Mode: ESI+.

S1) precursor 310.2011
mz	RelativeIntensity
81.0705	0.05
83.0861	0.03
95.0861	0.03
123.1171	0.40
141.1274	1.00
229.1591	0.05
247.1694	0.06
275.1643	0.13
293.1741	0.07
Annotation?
Ion formula C17H28NO4+; adduct and structure open. Estimated probability 1.00. Eluted at 9.0 min.
Peaks: 81.0705: C6H9+; 123.1171: C9H15+; 141.1274: C9H17O+; 229.1591: C16H21O+ (CH7NO3 lost); 247.1694: C16H23O2+ (CH5NO2 lost); 275.1643: C17H23O3+ (H2O + NH3 lost)

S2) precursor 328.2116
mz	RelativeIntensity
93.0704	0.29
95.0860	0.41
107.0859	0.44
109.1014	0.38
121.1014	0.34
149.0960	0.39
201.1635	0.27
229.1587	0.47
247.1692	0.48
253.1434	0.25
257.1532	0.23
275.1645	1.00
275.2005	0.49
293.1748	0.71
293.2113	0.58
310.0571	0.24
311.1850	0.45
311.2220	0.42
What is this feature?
Ion C17H30NO5+, likely [M+NH4]+ of C17H26O5; structure open. Estimated probability 0.95. Eluted at 9.0 min.
Peaks: 93.0704: C7H9+; 95.0860: C7H11+; 107.0859: C8H11+; 109.1014: C8H13+; 121.1014: C9H13+; 149.0960: C10H13O+; 201.1635: C15H21+; 229.1587: C16H21O+ (CH9NO4 lost); 247.1692: C16H23O2+ (CH7NO3 lost); 253.1434: C14H21O4+ (C3H9NO lost); 257.1532: C17H21O2+ (H9NO3 lost); 275.1645: C17H23O3+ (2 H2O + NH3 lost); 293.1748: C17H25O4+ (H2O + NH3 lost); 311.1850: C17H27O5+ (NH3 lost)

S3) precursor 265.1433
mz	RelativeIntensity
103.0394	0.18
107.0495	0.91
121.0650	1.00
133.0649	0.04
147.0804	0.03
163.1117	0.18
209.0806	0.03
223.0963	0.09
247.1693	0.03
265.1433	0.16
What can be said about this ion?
Ion formula C15H21O4+; adduct and structure open. Estimated probability 1.00. Eluted at 8.9 min.
Peaks: 103.0394: C4H7O3+; 107.0495: C7H7O+; 121.0650: C8H9O+; 133.0649: C9H9O+; 163.1117: C11H15O+; 223.0963: C12H15O4+ (C3H6 lost); 265.1433: precursor

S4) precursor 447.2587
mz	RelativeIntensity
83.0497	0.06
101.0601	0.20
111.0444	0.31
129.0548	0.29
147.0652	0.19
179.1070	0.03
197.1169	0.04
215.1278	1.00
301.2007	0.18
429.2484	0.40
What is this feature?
Ion C22H39O9+, likely [M+H]+ of C22H38O9; structure open. Likely class: Carboxylic acids and derivatives. Estimated probability 0.96. Eluted at 8.9 min.
Peaks: 83.0497: C5H7O+; 101.0601: C5H9O2+; 111.0444: C6H7O2+; 129.0548: C6H9O3+; 147.0652: C6H11O4+; 197.1169: C11H17O3+; 215.1278: C11H19O4+; 301.2007: C16H29O5+; 429.2484: C22H37O8+ (H2O lost)

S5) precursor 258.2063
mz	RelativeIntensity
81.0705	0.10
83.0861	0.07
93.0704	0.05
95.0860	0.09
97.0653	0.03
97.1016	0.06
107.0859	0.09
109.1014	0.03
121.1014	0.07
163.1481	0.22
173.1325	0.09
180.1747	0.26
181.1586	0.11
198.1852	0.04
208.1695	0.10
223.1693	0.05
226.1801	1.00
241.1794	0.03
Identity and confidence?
Ion formula C14H28NO3+; adduct and structure open. Likely class: Fatty Acyls. Estimated probability 1.00. Eluted at 9.1 min.
Peaks: 81.0705: C6H9+; 83.0861: C6H11+; 93.0704: C7H9+; 95.0860: C7H11+; 97.1016: C7H13+; 107.0859: C8H11+; 121.1014: C9H13+; 163.1481: C12H19+ (C2H9NO3 lost); 173.1325: C13H17+ (CH11NO3 lost); 180.1747: C12H22N+ (C2H6O3 lost); 181.1586: C12H21O+ (C2H7NO2 lost); 208.1695: C13H22NO+ (CH6O2 lost); 223.1693: C14H23O2+ (H2O + NH3 lost); 226.1801: C13H24NO2+ (CH4O lost)

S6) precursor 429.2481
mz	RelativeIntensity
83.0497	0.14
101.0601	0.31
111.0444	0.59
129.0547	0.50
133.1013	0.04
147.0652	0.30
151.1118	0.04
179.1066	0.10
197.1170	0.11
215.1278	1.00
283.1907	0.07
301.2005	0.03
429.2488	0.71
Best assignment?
Ion formula C22H37O8+; adduct and structure open. Estimated probability 0.99. Eluted at 8.9 min.
Peaks: 83.0497: C5H7O+; 101.0601: C5H9O2+; 111.0444: C6H7O2+; 129.0547: C6H9O3+; 133.1013: C10H13+; 147.0652: C6H11O4+; 151.1118: C10H15O+; 179.1066: C11H15O2+; 197.1170: C11H17O3+; 215.1278: C11H19O4+; 283.1907: C16H27O4+; 429.2488: precursor

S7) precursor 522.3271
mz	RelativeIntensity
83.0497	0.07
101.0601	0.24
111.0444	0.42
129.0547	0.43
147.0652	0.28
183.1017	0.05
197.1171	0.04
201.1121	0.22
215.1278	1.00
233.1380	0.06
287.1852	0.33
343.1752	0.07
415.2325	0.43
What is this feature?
Ion C25H48NO10+, likely [M+NH4]+ of C25H44O10; structure open. Estimated probability 0.96. Eluted at 8.7 min.
Peaks: 83.0497: C5H7O+; 101.0601: C5H9O2+; 111.0444: C6H7O2+; 129.0547: C6H9O3+; 147.0652: C6H11O4+; 183.1017: C10H15O3+; 201.1121: C10H17O4+; 215.1278: C11H19O4+; 233.1380: C11H21O5+; 287.1852: C15H27O5+

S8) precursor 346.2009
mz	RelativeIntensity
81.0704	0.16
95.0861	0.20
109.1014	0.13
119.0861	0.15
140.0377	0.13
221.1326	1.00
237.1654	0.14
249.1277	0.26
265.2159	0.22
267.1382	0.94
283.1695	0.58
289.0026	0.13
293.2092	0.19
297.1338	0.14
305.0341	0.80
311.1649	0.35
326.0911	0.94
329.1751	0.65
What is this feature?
Ion formula C20H28NO4+; adduct and structure open. Estimated probability 0.99. Eluted at 9.0 min.
Peaks: 81.0704: C6H9+; 95.0861: C7H11+; 109.1014: C8H13+; 119.0861: C9H11+; 221.1326: C17H17+; 249.1277: C18H17O+ (C2H11NO3 lost); 267.1382: C18H19O2+ (C2H9NO2 lost); 283.1695: C19H23O2+ (CH5NO2 lost); 311.1649: C20H23O3+ (H2O + NH3 lost); 329.1751: C20H25O4+ (NH3 lost)

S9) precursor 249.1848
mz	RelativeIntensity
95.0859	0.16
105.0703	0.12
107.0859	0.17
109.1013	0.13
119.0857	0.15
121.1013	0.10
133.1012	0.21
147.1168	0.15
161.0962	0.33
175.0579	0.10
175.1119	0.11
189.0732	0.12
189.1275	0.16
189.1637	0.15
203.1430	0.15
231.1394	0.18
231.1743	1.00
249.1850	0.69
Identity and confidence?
Ion formula C16H25O2+; adduct and structure open. Estimated probability 1.00. Eluted at 9.1 min.
Peaks: 95.0859: C7H11+; 105.0703: C8H9+; 107.0859: C8H11+; 109.1013: C8H13+; 119.0857: C9H11+; 121.1013: C9H13+; 133.1012: C10H13+; 147.1168: C11H15+; 161.0962: C11H13O+ (C5H12O lost); 175.1119: C12H15O+ (C4H10O lost); 189.1275: C13H17O+ (C3H8O lost); 189.1637: C14H21+ (C2H4O2 lost); 203.1430: C14H19O+ (C2H6O lost); 231.1743: C16H23O+ (H2O lost); 249.1850: precursor

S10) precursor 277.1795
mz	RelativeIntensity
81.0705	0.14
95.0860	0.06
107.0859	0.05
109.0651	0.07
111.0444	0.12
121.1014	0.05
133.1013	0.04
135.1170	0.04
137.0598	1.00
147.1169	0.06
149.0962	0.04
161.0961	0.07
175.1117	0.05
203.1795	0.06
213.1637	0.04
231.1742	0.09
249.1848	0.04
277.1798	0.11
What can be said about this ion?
Ion formula C17H25O3+; adduct and structure open. Estimated probability 1.00. Eluted at 8.9 min.
Peaks: 81.0705: C6H9+; 95.0860: C7H11+; 107.0859: C8H11+; 109.0651: C7H9O+; 111.0444: C6H7O2+; 121.1014: C9H13+; 133.1013: C10H13+; 135.1170: C10H15+; 137.0598: C8H9O2+; 147.1169: C11H15+; 149.0962: C10H13O+; 161.0961: C11H13O+; 175.1117: C12H15O+; 203.1795: C15H23+ (C2H2O3 lost); 213.1637: C16H21+ (CH2O2 + H2O lost); 231.1742: C16H23O+ (CH2O2 lost); 249.1848: C16H25O2+ (CO lost); 277.1798: precursor

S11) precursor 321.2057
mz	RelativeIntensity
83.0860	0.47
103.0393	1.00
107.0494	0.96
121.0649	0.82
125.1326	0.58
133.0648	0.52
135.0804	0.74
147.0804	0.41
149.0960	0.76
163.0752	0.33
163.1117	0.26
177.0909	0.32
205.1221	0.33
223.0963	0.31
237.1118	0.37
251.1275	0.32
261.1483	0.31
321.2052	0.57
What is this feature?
Ion formula C19H29O4+; adduct and structure open. Estimated probability 0.99. Eluted at 8.8 min.
Peaks: 83.0860: C6H11+; 103.0393: C4H7O3+; 107.0494: C7H7O+; 121.0649: C8H9O+; 125.1326: C9H17+; 133.0648: C9H9O+; 135.0804: C9H11O+; 147.0804: C10H11O+; 149.0960: C10H13O+; 163.0752: C10H11O2+; 163.1117: C11H15O+; 177.0909: C11H13O2+; 205.1221: C13H17O2+; 223.0963: C12H15O4+ (C7H14 lost); 237.1118: C13H17O4+ (C6H12 lost); 251.1275: C14H19O4+ (C5H10 lost); 261.1483: C16H21O3+ (C3H8O lost); 321.2052: precursor

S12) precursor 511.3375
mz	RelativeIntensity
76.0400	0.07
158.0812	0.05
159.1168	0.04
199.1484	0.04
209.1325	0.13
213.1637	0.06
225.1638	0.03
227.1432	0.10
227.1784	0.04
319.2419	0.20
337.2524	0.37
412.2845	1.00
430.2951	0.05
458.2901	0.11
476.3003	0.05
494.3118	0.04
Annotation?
Ion C27H47N2O7+, likely [M+NH4]+ of C27H43NO7; structure open. Likely class: Steroids and steroid derivatives. Estimated probability 0.98. Eluted at 8.8 min.
Peaks: 76.0400: C2H6NO2+; 158.0812: C7H12NO3+; 199.1484: C15H19+; 209.1325: C16H17+; 213.1637: C16H21+; 227.1432: C16H19O+; 319.2419: C24H31+; 337.2524: C24H33O+; 412.2845: C26H38NO3+ (CH9NO4 lost); 430.2951: C26H40NO4+ (CH7NO3 lost); 458.2901: C27H40NO5+ (2 H2O + NH3 lost); 476.3003: C27H42NO6+ (H2O + NH3 lost); 494.3118: C27H44NO7+ (NH3 lost)

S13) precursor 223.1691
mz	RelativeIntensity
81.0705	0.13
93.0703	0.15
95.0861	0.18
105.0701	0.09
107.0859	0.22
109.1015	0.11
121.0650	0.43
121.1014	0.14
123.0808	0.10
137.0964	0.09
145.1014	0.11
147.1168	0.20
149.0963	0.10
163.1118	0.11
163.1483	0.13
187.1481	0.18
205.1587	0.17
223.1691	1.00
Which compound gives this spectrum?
Ion C14H23O2+, likely [M+H]+ of C14H22O2; structure open. Estimated probability 0.74. Eluted at 8.7 min.
Peaks: 81.0705: C6H9+; 93.0703: C7H9+; 95.0861: C7H11+; 105.0701: C8H9+; 107.0859: C8H11+; 109.1015: C8H13+; 121.0650: C8H9O+; 121.1014: C9H13+; 123.0808: C8H11O+; 137.0964: C9H13O+ (C5H10O lost); 145.1014: C11H13+ (C3H10O2 lost); 147.1168: C11H15+ (C3H8O2 lost); 149.0963: C10H13O+ (C4H10O lost); 163.1118: C11H15O+ (C3H8O lost); 163.1483: C12H19+ (C2H4O2 lost); 187.1481: C14H19+ (2 H2O lost); 205.1587: C14H21O+ (H2O lost); 223.1691: precursor

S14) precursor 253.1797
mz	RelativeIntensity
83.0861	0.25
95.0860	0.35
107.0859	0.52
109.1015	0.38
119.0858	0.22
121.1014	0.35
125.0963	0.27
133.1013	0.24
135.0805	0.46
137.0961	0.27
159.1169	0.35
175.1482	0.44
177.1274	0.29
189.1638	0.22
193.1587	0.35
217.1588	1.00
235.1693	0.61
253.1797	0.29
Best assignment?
Ion formula C15H25O3+; adduct and structure open. Estimated probability 1.00. Eluted at 8.9 min.
Peaks: 83.0861: C6H11+; 95.0860: C7H11+; 107.0859: C8H11+; 109.1015: C8H13+; 119.0858: C9H11+; 121.1014: C9H13+; 125.0963: C8H13O+; 133.1013: C10H13+; 135.0805: C9H11O+; 137.0961: C9H13O+; 159.1169: C12H15+ (C3H10O3 lost); 175.1482: C13H19+ (C2H6O3 lost); 177.1274: C12H17O+ (C3H8O2 lost); 189.1638: C14H21+ (CH2O2 + H2O lost); 193.1587: C13H21O+ (C2H4O2 lost); 217.1588: C15H21O+ (2 H2O lost); 235.1693: C15H23O2+ (H2O lost); 253.1797: precursor

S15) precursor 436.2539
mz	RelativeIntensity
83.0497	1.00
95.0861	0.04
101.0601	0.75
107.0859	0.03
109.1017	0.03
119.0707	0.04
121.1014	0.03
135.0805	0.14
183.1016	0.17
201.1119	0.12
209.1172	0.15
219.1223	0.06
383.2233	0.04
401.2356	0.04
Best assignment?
Ion C20H38NO9+, likely [M+NH4]+ of C20H34O9; structure open. Estimated probability 0.96. Eluted at 8.9 min.
Peaks: 83.0497: C5H7O+; 101.0601: C5H9O2+; 135.0805: C9H11O+; 183.1016: C10H15O3+; 201.1119: C10H17O4+; 209.1172: C12H17O3+; 219.1223: C10H19O5+

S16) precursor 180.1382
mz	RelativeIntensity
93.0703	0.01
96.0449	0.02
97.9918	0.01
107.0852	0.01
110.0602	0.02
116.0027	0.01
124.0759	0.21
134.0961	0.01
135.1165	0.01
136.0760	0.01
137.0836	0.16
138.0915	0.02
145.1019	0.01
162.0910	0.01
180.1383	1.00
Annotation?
Ion formula C11H18NO+; adduct and structure open. Estimated probability 1.00. Eluted at 8.7 min.
Peaks: 93.0703: C7H9+ (C4H9NO lost); 96.0449: C5H6NO+ (C6H12 lost); 110.0602: C6H8NO+ (C5H10 lost); 124.0759: C7H10NO+ (C4H8 lost); 136.0760: C8H10NO+ (C3H8 lost); 137.0836: C8H11NO+•; 138.0915: C8H12NO+ (C3H6 lost); 180.1383: precursor

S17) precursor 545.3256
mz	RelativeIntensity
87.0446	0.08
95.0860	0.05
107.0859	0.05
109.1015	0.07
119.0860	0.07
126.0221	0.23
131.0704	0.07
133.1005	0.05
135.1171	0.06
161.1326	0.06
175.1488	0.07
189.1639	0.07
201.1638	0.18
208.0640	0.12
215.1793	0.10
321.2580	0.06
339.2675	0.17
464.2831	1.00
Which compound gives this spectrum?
Ion C27H49N2O7S+, likely [M+NH4]+ of C27H45NO7S; structure open. Likely class: Steroids and steroid derivatives. Estimated probability 0.95. Eluted at 9.1 min.
Peaks: 87.0446: C4H7O2+; 95.0860: C7H11+; 107.0859: C8H11+; 109.1015: C8H13+; 119.0860: C9H11+; 126.0221: C2H8NO3S+; 131.0704: C6H11O3+; 133.1005: C10H13+; 135.1171: C10H15+; 161.1326: C12H17+; 175.1488: C13H19+; 189.1639: C14H21+; 201.1638: C15H21+; 208.0640: C7H14NO4S+; 215.1793: C16H23+; 464.2831: C26H42NO4S+ (CH7NO3 lost)
Possible structures for C27H45NO7S [M+NH4]+ (probability): CC(CCC(=O)NCCS(=O)(=O)O)C1CCC2C3C(O)CC4CC(OC=O)CCC4(C)C3CCC12C (in silico) (9%); CC(CCC(=O)NCCS(=O)(=O)O)C1CCC2C3C(OC=O)CC4CC(O)CCC4(C)C3CCC12C (in silico) (6%); not listed (85%)

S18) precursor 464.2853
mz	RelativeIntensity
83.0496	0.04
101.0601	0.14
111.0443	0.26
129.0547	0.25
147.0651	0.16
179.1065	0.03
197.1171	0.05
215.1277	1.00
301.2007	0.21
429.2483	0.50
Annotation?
Ion C22H42NO9+, likely [M+NH4]+ of C22H38O9; structure open. Likely class: Carboxylic acids and derivatives. Estimated probability 0.99. Eluted at 8.9 min.
Peaks: 83.0496: C5H7O+; 101.0601: C5H9O2+; 111.0443: C6H7O2+; 129.0547: C6H9O3+; 147.0651: C6H11O4+; 197.1171: C11H17O3+; 215.1277: C11H19O4+; 301.2007: C16H29O5+; 429.2483: C22H37O8+ (H2O + NH3 lost)

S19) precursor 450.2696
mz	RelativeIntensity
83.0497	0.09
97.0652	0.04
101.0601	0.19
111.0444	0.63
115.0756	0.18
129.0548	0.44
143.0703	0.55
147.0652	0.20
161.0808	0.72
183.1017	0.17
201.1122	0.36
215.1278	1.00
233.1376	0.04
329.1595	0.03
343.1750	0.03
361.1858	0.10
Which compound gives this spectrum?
Ion C21H40NO9+, likely [M+NH4]+ of C21H36O9; structure open. Estimated probability 0.98. Eluted at 8.8 min.
Peaks: 83.0497: C5H7O+; 101.0601: C5H9O2+; 111.0444: C6H7O2+; 115.0756: C6H11O2+; 129.0548: C6H9O3+; 143.0703: C7H11O3+; 147.0652: C6H11O4+; 161.0808: C7H13O4+; 183.1017: C10H15O3+; 201.1122: C10H17O4+; 215.1278: C11H19O4+; 361.1858: C17H29O8+ (C4H11NO lost)

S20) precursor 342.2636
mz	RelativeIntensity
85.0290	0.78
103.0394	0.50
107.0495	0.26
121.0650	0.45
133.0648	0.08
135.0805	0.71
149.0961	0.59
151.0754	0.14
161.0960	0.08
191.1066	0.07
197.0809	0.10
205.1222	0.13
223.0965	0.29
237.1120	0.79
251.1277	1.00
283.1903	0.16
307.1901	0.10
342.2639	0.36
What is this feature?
Lipid: CAR 12:1 (C19H35NO4, [M+H]+). Eluted at 8.7 min.
Peaks: 85.0290: C4H5O2+; 103.0394: C4H7O3+; 107.0495: C7H7O+; 121.0650: C8H9O+; 133.0648: C9H9O+; 135.0805: C9H11O+; 149.0961: C10H13O+; 151.0754: C9H11O2+; 161.0960: C11H13O+; 283.1903: C16H27O4+ (C3H9N lost); 342.2639: precursor

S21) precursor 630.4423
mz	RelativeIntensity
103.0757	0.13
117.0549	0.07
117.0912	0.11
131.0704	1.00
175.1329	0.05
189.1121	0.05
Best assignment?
Ion C30H64NO12+, likely [M+NH4]+ of C30H60O12; structure open. Estimated probability 0.96. Eluted at 9.1 min.
Peaks: 103.0757: C5H11O2+; 117.0549: C5H9O3+; 117.0912: C6H13O2+; 131.0704: C6H11O3+; 175.1329: C9H19O3+; 189.1121: C9H17O4+
Possible structures for C30H60O12 [M+NH4]+ (probability): CC(O)COC(C)COC(C)COC(C)COC(C)COC(C)COC(C)COC(C)COC(C)COC(C)C(=O)O (in silico) (9%); CC(O)COC(C)COC(C)COC(C)COC(C)COC(C)COC(C)COC(C)COC(C)COCCC(=O)O (6%); not listed (85%)

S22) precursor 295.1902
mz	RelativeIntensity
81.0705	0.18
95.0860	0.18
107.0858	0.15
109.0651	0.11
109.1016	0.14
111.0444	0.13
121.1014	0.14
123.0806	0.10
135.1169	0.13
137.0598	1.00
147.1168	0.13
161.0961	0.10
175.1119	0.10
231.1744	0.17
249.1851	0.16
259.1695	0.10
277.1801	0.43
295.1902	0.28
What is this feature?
Ion C17H27O4+, likely [M+H]+ of C17H26O4; structure open. Estimated probability 0.83. Eluted at 8.9 min.
Peaks: 81.0705: C6H9+; 95.0860: C7H11+; 107.0858: C8H11+; 109.0651: C7H9O+; 109.1016: C8H13+; 111.0444: C6H7O2+; 121.1014: C9H13+; 123.0806: C8H11O+; 135.1169: C10H15+; 137.0598: C8H9O2+; 147.1168: C11H15+; 161.0961: C11H13O+; 175.1119: C12H15O+; 231.1744: C16H23O+ (CH2O2 + H2O lost); 249.1851: C16H25O2+ (CH2O2 lost); 259.1695: C17H23O2+ (2 H2O lost); 277.1801: C17H25O3+ (H2O lost); 295.1902: precursor

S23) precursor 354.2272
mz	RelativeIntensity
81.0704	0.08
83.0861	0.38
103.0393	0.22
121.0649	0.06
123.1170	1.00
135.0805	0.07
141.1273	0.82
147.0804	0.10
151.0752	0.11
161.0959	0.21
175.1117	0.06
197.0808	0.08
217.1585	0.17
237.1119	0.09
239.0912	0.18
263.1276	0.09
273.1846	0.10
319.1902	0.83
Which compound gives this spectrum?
Ion formula C19H32NO5+; adduct and structure open. Likely class: Benzene and substituted derivatives. Estimated probability 1.00. Eluted at 9.2 min.
Peaks: 81.0704: C6H9+; 83.0861: C6H11+; 103.0393: C4H7O3+; 121.0649: C8H9O+; 123.1170: C9H15+; 135.0805: C9H11O+; 141.1273: C9H17O+; 147.0804: C10H11O+; 151.0752: C9H11O2+; 161.0959: C11H13O+; 175.1117: C12H15O+; 197.0808: C10H13O4+; 217.1585: C15H21O+; 237.1119: C13H17O4+; 239.0912: C12H15O5+; 273.1846: C18H25O2+ (CH7NO3 lost); 319.1902: C19H27O4+ (H2O + NH3 lost)

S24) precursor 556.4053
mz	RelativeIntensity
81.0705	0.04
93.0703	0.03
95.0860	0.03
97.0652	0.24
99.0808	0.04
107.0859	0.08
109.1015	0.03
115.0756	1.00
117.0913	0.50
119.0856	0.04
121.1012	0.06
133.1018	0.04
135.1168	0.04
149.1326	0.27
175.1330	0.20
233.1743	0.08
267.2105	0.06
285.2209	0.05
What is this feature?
Ion C27H58NO10+, likely [M+NH4]+ of C27H54O10; structure open. Estimated probability 0.92. Eluted at 8.8 min.
Peaks: 81.0705: C6H9+; 97.0652: C6H9O+; 107.0859: C8H11+; 115.0756: C6H11O2+; 117.0913: C6H13O2+; 121.1012: C9H13+; 133.1018: C10H13+; 149.1326: C11H17+; 175.1330: C9H19O3+; 233.1743: C12H25O4+; 267.2105: C20H27+; 285.2209: C20H29O+

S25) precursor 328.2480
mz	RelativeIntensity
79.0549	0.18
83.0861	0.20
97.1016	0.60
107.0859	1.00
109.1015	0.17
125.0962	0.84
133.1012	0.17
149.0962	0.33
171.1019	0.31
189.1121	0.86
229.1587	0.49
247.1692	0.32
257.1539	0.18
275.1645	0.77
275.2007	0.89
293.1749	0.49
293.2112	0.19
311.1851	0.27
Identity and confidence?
Ion C18H34NO4+, likely [M+NH4]+ of C18H30O4; structure open. Estimated probability 0.92. Eluted at 9.0 min.
Peaks: 79.0549: C6H7+; 83.0861: C6H11+; 97.1016: C7H13+; 107.0859: C8H11+; 109.1015: C8H13+; 125.0962: C8H13O+; 133.1012: C10H13+; 149.0962: C10H13O+; 171.1019: C9H15O3+; 189.1121: C9H17O4+; 229.1587: C16H21O+ (C2H13NO3 lost); 247.1692: C16H23O2+ (C2H11NO2 lost); 275.2007: C18H27O2+ (2 H2O + NH3 lost); 293.2112: C18H29O3+ (H2O + NH3 lost)

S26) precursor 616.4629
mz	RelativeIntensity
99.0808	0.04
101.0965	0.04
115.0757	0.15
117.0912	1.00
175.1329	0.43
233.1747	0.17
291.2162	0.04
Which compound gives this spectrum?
PPG (10), CC(O)COC(C)COC(C)COC(C)COC(C)COC(C)COC(C)COC(C)COC(C)COC(C)CO or a close isomer (C30H62O11, [M+NH4]+). Likely class: Organooxygen compounds. Estimated probability 0.95. Eluted at 9.1 min.
Peaks: 99.0808: C6H11O+; 115.0757: C6H11O2+; 117.0912: C6H13O2+; 175.1329: C9H19O3+; 233.1747: C12H25O4+
Possible structures for C30H62O11 [M+NH4]+ (probability): PPG (10), CC(O)COC(C)COC(C)COC(C)COC(C)COC(C)COC(C)COC(C)COC(C)COC(C)CO (48%); CC(O)COC(C)COC(C)COC(C)COC(C)COCC(C)OCC(C)OCC(C)OCC(C)OCC(C)O (10%); not listed (42%)

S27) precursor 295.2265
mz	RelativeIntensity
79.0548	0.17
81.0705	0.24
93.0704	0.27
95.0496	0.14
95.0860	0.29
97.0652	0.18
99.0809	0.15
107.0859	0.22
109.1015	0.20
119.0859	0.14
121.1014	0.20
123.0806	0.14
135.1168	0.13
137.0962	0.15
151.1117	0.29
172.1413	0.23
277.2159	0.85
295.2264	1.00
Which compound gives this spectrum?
Ion formula C18H31O3+; adduct and structure open. Estimated probability 1.00. Eluted at 9.0 min.
Peaks: 79.0548: C6H7+; 81.0705: C6H9+; 93.0704: C7H9+; 95.0496: C6H7O+; 95.0860: C7H11+; 97.0652: C6H9O+; 99.0809: C6H11O+; 107.0859: C8H11+; 109.1015: C8H13+; 119.0859: C9H11+; 121.1014: C9H13+; 123.0806: C8H11O+; 135.1168: C10H15+; 137.0962: C9H13O+; 151.1117: C10H15O+; 277.2159: C18H29O2+ (H2O lost); 295.2264: precursor

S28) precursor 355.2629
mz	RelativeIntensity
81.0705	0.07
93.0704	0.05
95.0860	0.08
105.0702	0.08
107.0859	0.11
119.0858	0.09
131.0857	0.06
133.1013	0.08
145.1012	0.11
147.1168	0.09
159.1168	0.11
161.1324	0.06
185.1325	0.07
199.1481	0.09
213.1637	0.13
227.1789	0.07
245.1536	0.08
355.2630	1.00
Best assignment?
Ion formula C24H35O2+; adduct and structure open. Likely class: Steroids and steroid derivatives. Estimated probability 1.00. Eluted at 8.8 min.
Peaks: 81.0705: C6H9+; 93.0704: C7H9+; 95.0860: C7H11+; 105.0702: C8H9+; 107.0859: C8H11+; 119.0858: C9H11+; 131.0857: C10H11+; 133.1013: C10H13+; 145.1012: C11H13+; 147.1168: C11H15+; 159.1168: C12H15+; 161.1324: C12H17+; 185.1325: C14H17+; 199.1481: C15H19+; 213.1637: C16H21+; 227.1789: C17H23+; 245.1536: C16H21O2+; 355.2630: precursor

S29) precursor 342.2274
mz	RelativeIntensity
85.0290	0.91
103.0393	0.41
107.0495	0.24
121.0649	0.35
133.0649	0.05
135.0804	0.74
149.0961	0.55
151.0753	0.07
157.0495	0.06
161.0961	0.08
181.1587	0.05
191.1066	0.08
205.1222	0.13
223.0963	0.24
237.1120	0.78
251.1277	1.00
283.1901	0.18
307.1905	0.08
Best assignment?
Level 3: CAR 11:2;O | C18H31NO5 | [M+H]+. Only the carbons, unsaturation and extra oxygens of the chain are known. Eluted at 8.7 min.
Peaks: 85.0290: C4H5O2+; 103.0393: C4H7O3+; 107.0495: C7H7O+; 121.0649: C8H9O+; 133.0649: C9H9O+; 135.0804: C9H11O+; 149.0961: C10H13O+; 151.0753: C9H11O2+; 157.0495: C7H9O4+; 161.0961: C11H13O+; 181.1587: C12H21O+; 283.1901: C16H27O4+ (C2H5NO lost); 307.1905: C18H27O4+ (H2O + NH3 lost)

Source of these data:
Source given for the study: environmental samples
MS platform: Q Exactive
Preparation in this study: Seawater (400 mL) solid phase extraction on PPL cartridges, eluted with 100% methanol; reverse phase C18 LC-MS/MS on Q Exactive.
Run details: setting: nearshore; method: C18 reverse phase, Q Exactive; material: seawater dissolved organic matter; depth (m): 11; extract: solid phase extraction (PPL), methanol elution
Dataset: DOM samples from Aruba 2019
Tags: dissolved organic matter
